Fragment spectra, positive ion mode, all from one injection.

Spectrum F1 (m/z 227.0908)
183.065, 1000 <C9H11O4+ (loss of C2H4O)>
227.091, 971 <C11H15O5+ (precursor)>
151.075, 259 <C9H11O2+ (loss of C2H4O3)>
209.080, 168 <C11H13O4+ (loss of H2O)>
165.054, 135 <C9H9O3+ (loss of C2H6O2)>
123.044, 132 <C7H7O2+>
141.054, 129 <C7H9O3+ (loss of C4H6O2)>
167.070, 89 <C9H11O3+ (loss of C2H4O2)>
167.033, 62 <C8H7O4+ (loss of C3H8O)>
177.054, 53 <C10H9O3+ (loss of CH6O2)>
184.068, 49
137.059, 43 <C8H9O2+ (loss of C3H6O3)>
Result: Likely formula C11H14O5 ([M+H]+, ion C11H15O5+). (p = 0.99). Eluted at 4.2 min.
Structure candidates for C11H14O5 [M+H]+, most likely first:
  pyrenocine B, COc1cc(=O)oc(C)c1C(=O)CC(C)O, p=21%
  Isochlamydosporol, COc1cc(=O)oc2c1C(O)OC(C)C2C, p=9%
  other, p=70%

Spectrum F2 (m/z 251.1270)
179.070, 1000 <C10H11O3+ (loss of C4H8O)>
197.080, 876 <C10H13O4+ (loss of C4H6)>
151.039, 479 <C8H7O3+>
211.096, 245 <C11H15O4+ (loss of C3H4)>
251.126, 242 <C14H19O4+ (precursor)>
99.044, 174 <C5H7O2+>
209.080, 147 <C11H13O4+ (loss of C3H6)>
57.034, 139 <C3H5O+>
193.049, 124 <C10H9O4+ (loss of C4H10)>
153.091, 102 <C9H13O2+ (loss of C5H6O2)>
123.044, 101 <C7H7O2+>
209.116, 71 <C12H17O3+ (loss of C2H2O)>
191.106, 61 <C12H15O2+ (loss of C2H4O2)>
180.073, 61
95.049, 50 <C6H7O+>
151.075, 50 <C9H11O2+>
198.084, 47
161.059, 47 <C10H9O2+ (loss of C4H10O2)>
191.070, 46 <C11H11O3+ (loss of C3H8O)>
137.059, 41 <C8H9O2+>
Result: Likely formula C14H18O4 ([M+H]+, ion C14H19O4+). (p = 0.84). Eluted at 4.2 min.

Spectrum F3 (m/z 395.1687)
243.137, 1000 <C16H19O2+>
341.137, 973 <C20H21O5+ (loss of 3 H2O)>
313.142, 652 <C19H21O4+ (loss of CH6O4)>
271.132, 649 <C17H19O3+>
155.070, 575 <C8H11O3+>
359.148, 491 <C20H23O6+ (loss of 2 H2O)>
331.153, 397 <C19H23O5+ (loss of CH2O2 + H2O)>
86.096, 254
299.126, 248 <C18H19O4+ (loss of C2H8O4)>
285.147, 241 <C18H21O3+>
295.132, 234 <C19H19O3+>
297.148, 233 <C19H21O3+ (loss of CH6O5)>
109.065, 231 <C7H9O+>
377.158, 217 <C20H25O7+ (loss of H2O)>
215.106, 209 <C14H15O2+>
223.096, 205 <C12H15O4+>
289.143, 195 <C17H21O4+>
137.059, 194 <C8H9O2+>
315.158, 190 <C19H23O4+ (loss of CH4O4)>
243.101, 186 <C15H15O3+>
289.107, 172 <C16H17O5+>
195.101, 172 <C11H15O3+>
71.049, 162 <C4H7O+>
342.140, 153
135.080, 128 <C9H11O+>
267.137, 125 <C18H19O2+>
215.142, 124 <C15H19O+>
111.080, 123 <C7H11O+>
317.137, 118 <C18H21O5+ (loss of C2H6O3)>
173.096, 117 <C12H13O+>
187.075, 115 <C12H11O2+>
219.101, 114 <C13H15O3+>
261.148, 112 <C16H21O3+>
314.146, 111
253.121, 111 <C17H17O2+>
225.127, 109 <C16H17O+>
Result: C20H27O8+ fits the precursor and fragments; [M+H]+ of C20H26O8. Structure not assigned. Eluted at 4.2 min.

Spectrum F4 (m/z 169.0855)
169.085, 1000 <C9H13O3+ (precursor)>
151.075, 664 <C9H11O2+ (loss of H2O)>
127.039, 355 <C6H7O3+ (loss of C3H6)>
85.028, 212 <C4H5O2+ (loss of C5H8O)>
133.101, 102
81.070, 92 <C6H9+ (loss of C3H4O3)>
109.064, 78 <C7H9O+ (loss of C2H4O2)>
109.101, 77
123.044, 71 <C7H7O2+ (loss of C2H6O)>
127.075, 61 <C7H11O2+ (loss of C2H2O)>
151.111, 61
123.080, 51 <C8H11O+ (loss of CH2O2)>
95.085, 49 <C7H11+ (loss of C2H2O3)>
107.085, 42 <C8H11+ (loss of CH2O3)>
152.079, 40
105.070, 38 <C8H9+ (loss of CH2O2 + H2O)>
79.054, 37 <C6H7+ (loss of C3H6O3)>
109.028, 35 <C6H5O2+ (loss of C3H8O)>
141.127, 34
146.961, 30
150.090, 28
67.018, 28 <C4H3O+>
71.049, 28 <C4H7O+ (loss of C5H6O2)>
67.054, 28 <C5H7+>
Result: Likely formula C9H12O3 ([M+H]+, ion C9H13O3+). (p = 0.97). Eluted at 4.2 min.
Structure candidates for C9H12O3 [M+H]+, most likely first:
  5-acetyl-2,6-dimethyl-2,3-dihydropyran-4-one, CC(=O)C1=C(C)OC(C)CC1=O, p=21%
  2-acetyl-3-hydroxy-5-methylcyclohex-2-en-1-one, CC(=O)C1=C(O)CC(C)CC1=O, p=12%
  other, p=67%

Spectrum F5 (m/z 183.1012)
151.075, 1000 <C9H11O2+ (loss of CH4O)>
183.101, 977 <C10H15O3+ (precursor)>
123.044, 180 <C7H7O2+ (loss of C3H8O)>
165.091, 163 <C10H13O2+ (loss of H2O)>
139.075, 149 <C8H11O2+ (loss of C2H4O)>
125.059, 118 <C7H9O2+ (loss of C3H6O)>
111.044, 105 <C6H7O2+ (loss of C4H8O)>
113.963, 95
141.054, 86 <C7H9O3+ (loss of C3H6)>
167.070, 80 <C9H11O3+ (loss of CH4)>
127.039, 73 <C6H7O3+ (loss of C4H8)>
165.054, 69
152.078, 67
67.018, 59 <C4H3O+>
99.044, 58 <C5H7O2+ (loss of C5H8O)>
109.028, 54 <C6H5O2+ (loss of C4H10O)>
123.080, 51 <C8H11O+ (loss of C2H4O2)>
72.081, 49
109.065, 47 <C7H9O+ (loss of C3H6O2)>
57.069, 45 <C4H9+>
95.085, 45 <C7H11+ (loss of C3H4O3)>
81.070, 40 <C6H9+>
Result: The ion is C10H15O3+. (p = 1.00). Eluted at 4.2 min.

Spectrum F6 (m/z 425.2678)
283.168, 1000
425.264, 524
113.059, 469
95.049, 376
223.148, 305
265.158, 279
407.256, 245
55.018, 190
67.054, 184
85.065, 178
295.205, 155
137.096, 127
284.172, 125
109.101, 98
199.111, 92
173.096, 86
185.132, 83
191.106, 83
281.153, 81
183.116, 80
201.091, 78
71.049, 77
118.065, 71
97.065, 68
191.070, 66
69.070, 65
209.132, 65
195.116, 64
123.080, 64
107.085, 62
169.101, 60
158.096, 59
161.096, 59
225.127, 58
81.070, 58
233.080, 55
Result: Unknown. Eluted at 4.2 min.

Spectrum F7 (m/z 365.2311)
71.049, 1000 <C4H7O+>
83.085, 675 <C6H11+>
111.080, 579 <C7H11O+>
189.091, 552 <C12H13O2+>
161.096, 541 <C11H13O+>
217.122, 411 <C14H17O2+>
231.137, 342 <C15H19O2+>
334.211, 338
219.137, 328 <C14H19O2+>
347.221, 305 <C21H31O4+ (loss of H2O)>
189.127, 289 <C13H17O+>
129.091, 287 <C7H13O2+>
277.143, 261 <C16H21O4+ (loss of C5H12O)>
71.085, 254 <C5H11+>
59.049, 243 <C3H7O+>
187.075, 239 <C12H11O2+>
139.075, 217 <C8H11O2+>
259.132, 215
247.132, 207 <C15H19O3+>
329.210, 181 <C21H29O3+ (loss of 2 H2O)>
241.122, 160
213.127, 159
69.070, 156 <C5H9+>
121.101, 148 <C9H13+>
119.085, 129 <C9H11+>
81.070, 128 <C6H9+>
201.127, 117 <C14H17O+>
55.054, 112 <C4H7+>
95.085, 111 <C7H11+>
191.107, 111 <C12H15O2+>
159.080, 108 <C11H11O+>
93.070, 105 <C7H9+>
159.116, 105 <C12H15+>
346.201, 105
171.116, 99 <C13H15+>
199.132, 98 <C11H19O3+>
Result: The ion is C21H33O5+. (p = 0.91). Eluted at 4.3 min.

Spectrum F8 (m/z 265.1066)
203.106, 1000 <C13H15O2+ (loss of CH2O3)>
139.039, 536 <C7H7O3+>
83.049, 149 <C5H7O+>
247.096, 121 <C14H15O4+ (loss of H2O)>
204.109, 73
135.044, 66 <C8H7O2+>
247.168, 64
265.106, 56 <C14H17O5+ (precursor)>
188.083, 49
177.090, 48 <C11H13O2+ (loss of C3H4O3)>
Result: The ion is C14H17O5+. (p = 1.00). Eluted at 4.3 min.

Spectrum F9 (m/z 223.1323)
57.070, 1000 <C4H9+>
181.122, 583 <C11H17O2+ (loss of C2H2O)>
205.122, 520 <C13H17O2+ (loss of H2O)>
223.132, 410 <C13H19O3+ (precursor)>
163.111, 184 <C11H15O+ (loss of C2H4O2)>
195.137, 182 <C12H19O2+ (loss of CO)>
85.065, 160 <C5H9O+>
193.049, 160
139.075, 151 <C8H11O2+ (loss of C5H8O)>
177.127, 142 <C12H17O+ (loss of CH2O2)>
181.086, 141 <C10H13O3+ (loss of C3H6)>
109.065, 129 <C7H9O+>
159.116, 102 <C12H15+ (loss of CH2O2 + H2O)>
57.034, 97 <C3H5O+>
81.070, 97 <C6H9+>
107.085, 93 <C8H11+>
97.065, 83 <C6H9O+>
135.116, 83 <C10H15+ (loss of C3H4O3)>
205.086, 78
191.070, 72
56.965, 69
201.032, 69
125.096, 69 <C8H13O+ (loss of C5H6O2)>
166.968, 66
93.070, 61 <C7H9+>
121.065, 60 <C8H9O+>
123.080, 59 <C8H11O+>
145.101, 57 <C11H13+ (loss of C2H6O3)>
149.060, 57 <C9H9O2+ (loss of C4H10O)>
153.127, 55 <C10H17O+ (loss of C3H2O2)>
159.969, 55
111.044, 54 <C6H7O2+>
121.101, 52 <C9H13+>
113.963, 52
95.049, 49 <C6H7O+>
183.101, 47 <C10H15O3+ (loss of C3H4)>
Result: The ion is C13H19O3+. (p = 1.00). Eluted at 4.3 min.

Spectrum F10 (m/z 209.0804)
209.080, 1000 <C11H13O4+ (precursor)>
69.033, 364 <C4H5O+>
123.044, 342 <C7H7O2+ (loss of C4H6O2)>
191.070, 228 <C11H11O3+ (loss of H2O)>
163.075, 217 <C10H11O2+ (loss of CH2O2)>
135.080, 130 <C9H11O+ (loss of C2H2O3)>
149.059, 105 <C9H9O2+ (loss of C2H4O2)>
105.070, 99 <C8H9+>
133.064, 92 <C9H9O+ (loss of C2H4O3)>
165.091, 73 <C10H13O2+ (loss of CO2)>
177.054, 64 <C10H9O3+ (loss of CH4O)>
159.044, 62 <C10H7O2+ (loss of CH6O2)>
167.070, 51 <C9H11O3+ (loss of C2H2O)>
123.080, 51 <C8H11O+ (loss of C3H2O3)>
135.044, 38 <C8H7O2+ (loss of C3H6O2)>
131.049, 33 <C9H7O+ (loss of C2H6O3)>
150.067, 30
137.096, 30 <C9H13O+ (loss of C2O3)>
181.085, 27 <C10H13O3+ (loss of CO)>
103.054, 26 <C8H7+>
121.064, 23 <C8H9O+ (loss of C3H4O3)>
91.054, 21 <C7H7+>
122.072, 20
93.070, 18 <C7H9+>
147.080, 17 <C10H11O+ (loss of CH2O3)>
79.054, 15 <C6H7+>
167.033, 15 <C8H7O4+ (loss of C3H6)>
Result: The ion is C11H13O4+. (p = 1.00). Eluted at 4.3 min.

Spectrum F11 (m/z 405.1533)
313.142, 1000 <C19H21O4+ (loss of C2H4O4)>
341.137, 992 <C20H21O5+ (loss of CH2O2 + H2O)>
359.147, 890 <C20H23O6+ (loss of CH2O2)>
387.142, 647 <C21H23O7+ (loss of H2O)>
285.148, 535 <C18H21O3+>
317.137, 494 <C18H21O5+ (loss of C3H4O3)>
331.153, 491 <C19H23O5+ (loss of C2H2O3)>
151.073, 410
71.049, 391 <C4H7O+>
295.132, 317 <C19H19O3+>
177.089, 312
315.158, 311 <C19H23O4+ (loss of C2H2O4)>
287.163, 306 <C18H23O3+>
269.153, 301 <C18H21O2+>
209.080, 293 <C11H13O4+>
271.132, 286 <C17H19O3+>
243.137, 283 <C16H19O2+>
303.157, 266 <C18H23O4+>
383.046, 260
373.198, 230
369.131, 220 <C21H21O6+ (loss of 2 H2O)>
297.151, 216
215.106, 214 <C14H15O2+>
323.127, 203 <C20H19O4+ (loss of CH6O4)>
179.069, 202 <C10H11O3+>
267.137, 198 <C18H19O2+>
163.074, 197
257.153, 197 <C17H21O2+>
205.086, 191 <C12H13O3+>
109.064, 177 <C7H9O+>
273.148, 174 <C17H21O3+>
193.085, 170 <C11H13O3+>
81.070, 169 <C6H9+>
243.101, 167 <C15H15O3+>
299.127, 162 <C18H19O4+>
327.075, 159
Result: The ion is C21H25O8+. (p = 0.99). Eluted at 4.3 min.

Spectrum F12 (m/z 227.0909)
183.065, 1000 <C9H11O4+ (loss of C2H4O)>
227.091, 929 <C11H15O5+ (precursor)>
151.075, 246 <C9H11O2+ (loss of C2H4O3)>
209.080, 151 <C11H13O4+ (loss of H2O)>
165.054, 122 <C9H9O3+ (loss of C2H6O2)>
123.044, 120 <C7H7O2+>
141.054, 117 <C7H9O3+ (loss of C4H6O2)>
167.070, 87 <C9H11O3+ (loss of C2H4O2)>
167.033, 57 <C8H7O4+ (loss of C3H8O)>
177.054, 55 <C10H9O3+ (loss of CH6O2)>
184.068, 43
Result: Likely formula C11H14O5 ([M+H]+, ion C11H15O5+). (p = 0.99). Eluted at 4.3 min.
Structure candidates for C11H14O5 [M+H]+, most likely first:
  pyrenocine B, COc1cc(=O)oc(C)c1C(=O)CC(C)O, p=21%
  Isochlamydosporol, COc1cc(=O)oc2c1C(O)OC(C)C2C, p=9%
  other, p=70%

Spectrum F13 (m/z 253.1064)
253.106, 1000 <C13H17O5+ (precursor)>
193.085, 305 <C11H13O3+ (loss of C2H4O2)>
177.088, 201
193.119, 139
68.997, 99 <C3HO2+>
179.070, 97 <C10H11O3+ (loss of C3H6O2)>
193.049, 73 <C10H9O4+ (loss of C3H8O)>
209.115, 70
165.091, 67 <C10H13O2+ (loss of C3H4O3)>
151.075, 62 <C9H11O2+>
235.132, 46
105.070, 39 <C8H9+>
161.059, 39 <C10H9O2+ (loss of C3H8O3)>
175.075, 38 <C11H11O2+ (loss of C2H6O3)>
137.059, 38 <C8H9O2+>
133.064, 36 <C9H9O+>
211.096, 32 <C11H15O4+ (loss of C2H2O)>
123.080, 27 <C8H11O+>
91.054, 26 <C7H7+>
96.055, 26
235.096, 26 <C13H15O4+ (loss of H2O)>
137.096, 25 <C9H13O+>
93.070, 24 <C7H9+>
194.089, 22
191.104, 21
147.080, 20 <C10H11O+>
119.049, 20 <C8H7O+>
139.038, 19 <C7H7O3+>
119.085, 18 <C9H11+>
207.138, 18
175.111, 16 <C12H15O+ (loss of CH2O4)>
115.054, 15 <C9H7+>
125.096, 13 <C8H13O+>
95.085, 12 <C7H11+>
Result: Likely formula C13H16O5 ([M+H]+, ion C13H17O5+). (p = 0.92). Eluted at 4.3 min.
Structure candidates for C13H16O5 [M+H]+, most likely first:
  COc1cc(=O)oc(C)c1C=CCCOC(C)=O, p=7%
  5-(4-methoxy-6-oxopyran-2-yl)-3-methylhex-4-enoic acid, COc1cc(C(C)=CC(C)CC(=O)O)oc(=O)c1, p=5%
  other, p=88%

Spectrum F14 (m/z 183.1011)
151.075, 1000 <C9H11O2+ (loss of CH4O)>
183.101, 954 <C10H15O3+ (precursor)>
123.044, 191 <C7H7O2+ (loss of C3H8O)>
139.075, 146 <C8H11O2+ (loss of C2H4O)>
165.091, 123 <C10H13O2+ (loss of H2O)>
125.059, 117 <C7H9O2+ (loss of C3H6O)>
113.963, 114
111.044, 101 <C6H7O2+ (loss of C4H8O)>
141.054, 83 <C7H9O3+ (loss of C3H6)>
167.070, 82 <C9H11O3+ (loss of CH4)>
165.054, 73
127.039, 69 <C6H7O3+ (loss of C4H8)>
152.078, 65
109.028, 54 <C6H5O2+ (loss of C4H10O)>
67.018, 54 <C4H3O+>
131.974, 51
123.080, 51 <C8H11O+ (loss of C2H4O2)>
99.044, 49 <C5H7O2+ (loss of C5H8O)>
95.085, 48 <C7H11+ (loss of C3H4O3)>
109.064, 43 <C7H9O+ (loss of C3H6O2)>
Result: The ion is C10H15O3+. (p = 1.00). Eluted at 4.4 min.

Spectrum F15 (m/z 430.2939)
214.107, 1000 <C10H16NO4+>
412.283, 716 <C26H38NO3+ (loss of H2O)>
170.117, 296 <C9H16NO2+>
182.117, 252 <C10H16NO2+>
394.273, 156 <C26H36NO2+ (loss of 2 H2O)>
413.286, 124
340.226, 122 <C22H30NO2+ (loss of C4H10O2)>
430.293, 120 <C26H40NO4+ (precursor)>
358.237, 118 <C22H32NO3+ (loss of C4H8O)>
161.132, 98 <C12H17+>
196.133, 73 <C11H18NO2+>
163.148, 68 <C12H19+>
316.226, 67 <C20H30NO2+>
119.085, 65 <C9H11+>
215.110, 62
331.153, 61
213.163, 60 <C16H21+>
196.096, 57 <C10H14NO3+>
95.085, 55 <C7H11+>
81.070, 51 <C6H9+>
105.070, 51 <C8H9+>
225.164, 51 <C17H21+>
388.282, 49 <C24H38NO3+ (loss of C2H2O)>
145.101, 48 <C11H13+>
359.148, 48
109.101, 47 <C8H13+>
383.071, 47
97.065, 46 <C6H9O+>
243.174, 44 <C17H23O+>
107.085, 44 <C8H11+>
261.185, 43 <C17H25O2+>
118.086, 43
216.122, 42
285.184, 42 <C19H25O2+>
121.101, 42 <C9H13+>
349.165, 42
Result: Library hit: CCC(C)c1c(O)c(C(=O)C2C3C(C)CC(C)CC3C=CC2C2(C)OC2C)c(O)n1C; C26H39NO4; [M+H]+. Eluted at 4.4 min.

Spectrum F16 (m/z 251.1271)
233.116, 1000 <C14H17O3+ (loss of H2O)>
99.044, 385 <C5H7O2+>
251.127, 358 <C14H19O4+ (precursor)>
155.070, 233 <C8H11O3+ (loss of C6H8O)>
215.106, 143 <C14H15O2+ (loss of 2 H2O)>
154.049, 111
193.049, 110
57.070, 104
179.070, 100
187.111, 85 <C13H15O+ (loss of CH2O2 + H2O)>
205.122, 82 <C13H17O2+ (loss of CH2O2)>
209.080, 81
197.080, 75
234.120, 74
177.054, 73 <C10H9O3+ (loss of C4H10O)>
127.075, 66 <C7H11O2+>
153.091, 64 <C9H13O2+ (loss of C5H6O2)>
191.106, 62 <C12H15O2+ (loss of C2H4O2)>
145.101, 57 <C11H13+>
107.085, 52 <C8H11+>
173.095, 52 <C12H13O+ (loss of C2H6O3)>
165.091, 51 <C10H13O2+ (loss of C4H6O2)>
209.044, 46
149.059, 45 <C9H9O2+>
159.116, 45 <C12H15+ (loss of C2H4O4)>
191.070, 42 <C11H11O3+ (loss of C3H8O)>
Result: C14H18O4, [M+H]+: Hydroxy-spiciferinone or an isomer (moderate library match). CCC1(C)C(=O)C=C2C(C)=C(C)OCC2(O)C1=O. Eluted at 4.4 min.

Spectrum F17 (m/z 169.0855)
169.085, 1000 <C9H13O3+ (precursor)>
151.075, 689 <C9H11O2+ (loss of H2O)>
127.039, 351 <C6H7O3+ (loss of C3H6)>
85.028, 203 <C4H5O2+ (loss of C5H8O)>
123.044, 182 <C7H7O2+ (loss of C2H6O)>
133.101, 158
109.101, 94
151.111, 89
81.070, 88 <C6H9+ (loss of C3H4O3)>
109.065, 77 <C7H9O+ (loss of C2H4O2)>
127.075, 65 <C7H11O2+ (loss of C2H2O)>
123.080, 59 <C8H11O+ (loss of CH2O2)>
107.085, 50 <C8H11+ (loss of CH2O3)>
95.085, 46 <C7H11+ (loss of C2H2O3)>
79.054, 45 <C6H7+ (loss of C3H6O3)>
105.070, 43 <C8H9+ (loss of CH2O2 + H2O)>
109.028, 43 <C6H5O2+ (loss of C3H8O)>
152.079, 38
67.018, 33 <C4H3O+>
67.054, 31 <C5H7+>
126.055, 30
123.117, 29
151.040, 29
137.060, 29 <C8H9O2+ (loss of CH4O)>
Result: Likely formula C9H12O3 ([M+H]+, ion C9H13O3+). (p = 0.97). Eluted at 4.4 min.
Structure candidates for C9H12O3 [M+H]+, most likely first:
  5-acetyl-2,6-dimethyl-2,3-dihydropyran-4-one, CC(=O)C1=C(C)OC(C)CC1=O, p=21%
  2-acetyl-3-hydroxy-5-methylcyclohex-2-en-1-one, CC(=O)C1=C(O)CC(C)CC1=O, p=12%
  other, p=67%

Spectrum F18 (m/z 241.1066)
241.106, 1000 <C12H17O5+ (precursor)>
59.049, 291 <C3H7O+>
199.115, 251
123.044, 243 <C7H7O2+>
209.080, 218 <C11H13O4+ (loss of CH4O)>
167.033, 203 <C8H7O4+ (loss of C4H10O)>
165.054, 143 <C9H9O3+ (loss of C3H8O2)>
223.132, 135
57.070, 123 <C4H9+>
155.070, 115 <C8H11O3+ (loss of C4H6O2)>
183.065, 108 <C9H11O4+ (loss of C3H6O)>
141.054, 103 <C7H9O3+>
181.122, 89
205.122, 69
169.049, 56 <C8H9O4+ (loss of C4H8O)>
198.112, 56
139.075, 56 <C8H11O2+>
195.137, 49
89.059, 47 <C4H9O2+>
191.070, 46 <C11H11O3+ (loss of CH6O2)>
125.023, 43 <C6H5O3+>
200.117, 41
137.023, 37 <C7H5O3+>
167.070, 35 <C9H11O3+ (loss of C3H6O2)>
181.049, 33 <C9H9O4+ (loss of C3H8O)>
153.054, 32 <C8H9O3+ (loss of C4H8O2)>
135.080, 32 <C9H11O+>
181.086, 32 <C10H13O3+ (loss of C2H4O2)>
69.033, 30 <C4H5O+>
85.065, 29 <C5H9O+>
125.059, 29 <C7H9O2+>
163.075, 28 <C10H11O2+ (loss of C2H6O3)>
99.044, 27 <C5H7O2+>
97.065, 26 <C6H9O+>
109.065, 26 <C7H9O+>
139.039, 24 <C7H7O3+>
Result: Likely formula C12H16O5 ([M+H]+, ion C12H17O5+). (p = 0.91). Eluted at 4.5 min.
Structure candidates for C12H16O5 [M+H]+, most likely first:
  Pyrenocine E, COc1cc(=O)oc(C)c1C(=O)CC(C)OC, p=5%
  5-methoxycochlione B, COC1C2=C(OC(C)(C)CC2=O)C2OC2C1O, p=5%
  other, p=90%

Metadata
Sample origin: Alternaria
Mass spectrometer: Q Exactive
This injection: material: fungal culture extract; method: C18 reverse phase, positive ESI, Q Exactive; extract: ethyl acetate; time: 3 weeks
Project: Chemical and Genetic Fungal Diversity
Tags: LCMS, ALTERNARIA
